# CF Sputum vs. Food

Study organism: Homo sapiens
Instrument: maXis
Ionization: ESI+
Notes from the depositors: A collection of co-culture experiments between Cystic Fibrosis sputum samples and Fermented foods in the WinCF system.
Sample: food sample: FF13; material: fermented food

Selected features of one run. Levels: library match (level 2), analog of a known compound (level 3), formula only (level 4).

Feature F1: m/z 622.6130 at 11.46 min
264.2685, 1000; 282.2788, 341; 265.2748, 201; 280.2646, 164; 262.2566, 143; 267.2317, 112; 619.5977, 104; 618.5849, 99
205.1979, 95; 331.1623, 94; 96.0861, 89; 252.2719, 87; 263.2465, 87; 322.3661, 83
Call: [M+H]+ of Cer 18:1;O2/22:0, C40H79NO3 (rule-based lipid annotation). Double-bond positions are not determined.
Peak assignments: 264.2685 C18H34N+ | 267.2317 C17H31O2+ | 280.2646 C18H34NO+ | 282.2788 C18H36NO+

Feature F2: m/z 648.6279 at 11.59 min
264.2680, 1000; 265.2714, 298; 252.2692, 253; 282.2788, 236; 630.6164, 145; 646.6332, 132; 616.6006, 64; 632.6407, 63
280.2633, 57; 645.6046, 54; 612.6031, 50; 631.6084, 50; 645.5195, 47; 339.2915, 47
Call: Lipid: Cer 18:1;O2/24:1 (C42H81NO3, [M+H]+).
Peak assignments: 252.2692 C17H34N+ | 264.2680 C18H34N+ | 280.2633 C18H34NO+ | 282.2788 C18H36NO+ | 339.2915 C21H39O3+ | 616.6006 C41H78NO2+ | 630.6164 C42H80NO2+

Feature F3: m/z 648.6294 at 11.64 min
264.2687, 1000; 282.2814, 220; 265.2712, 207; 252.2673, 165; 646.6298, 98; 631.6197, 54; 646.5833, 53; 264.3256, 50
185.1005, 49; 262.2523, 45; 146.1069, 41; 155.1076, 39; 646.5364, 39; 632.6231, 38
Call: [M+H]+ of Cer 18:1;O2/24:1, C42H81NO3 (rule-based lipid annotation).
Peak assignments: 262.2523 C18H32N+ | 264.2687 C18H34N+

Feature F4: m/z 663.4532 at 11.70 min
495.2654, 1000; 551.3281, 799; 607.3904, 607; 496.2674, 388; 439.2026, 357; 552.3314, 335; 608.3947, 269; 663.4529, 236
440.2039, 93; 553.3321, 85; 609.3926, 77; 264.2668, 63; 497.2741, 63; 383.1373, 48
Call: Level 2: Tris(2,4-di-tert-butylphenyl)phosphate | C42H63O4P | [M+H]+ | CC(C)(C)c1ccc(OP(=O)(Oc2ccc(C(C)(C)C)cc2C(C)(C)C)Oc2ccc(C(C)(C)C)cc2C(C)(C)C)c(C(C)(C)C)c1. Belongs to Organic acids and derivatives > Organic phosphoric acids and derivatives.
Peak assignments: 439.2026 C26H32O4P+ | 495.2654 C30H40O4P+ | 551.3281 C34H48O4P+ | 607.3904 C38H56O4P+ | 663.4529 precursor

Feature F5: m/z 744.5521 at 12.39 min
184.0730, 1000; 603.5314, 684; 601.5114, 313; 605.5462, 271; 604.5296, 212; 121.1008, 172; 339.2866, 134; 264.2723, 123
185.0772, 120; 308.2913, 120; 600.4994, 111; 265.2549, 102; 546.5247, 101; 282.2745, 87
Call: Composition C41H79NO8P+; not identified further. Likely class: Glycerophospholipids. Estimated probability 0.98.
Peak assignments: 121.1008 C9H13+ | 546.5247 C36H68NO2+ | 600.4994 C38H66NO4+ | 604.5296 C38H70NO4+

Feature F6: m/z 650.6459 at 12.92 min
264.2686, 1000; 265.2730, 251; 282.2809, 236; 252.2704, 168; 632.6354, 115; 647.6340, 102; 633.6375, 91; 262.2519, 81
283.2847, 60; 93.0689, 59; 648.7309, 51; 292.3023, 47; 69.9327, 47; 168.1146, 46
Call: Lipid: Cer 18:1;O2/24:0 (C42H83NO3, [M+H]+).
Peak assignments: 264.2686 C18H34N+ | 282.2809 C18H36NO+ | 632.6354 C42H82NO2+
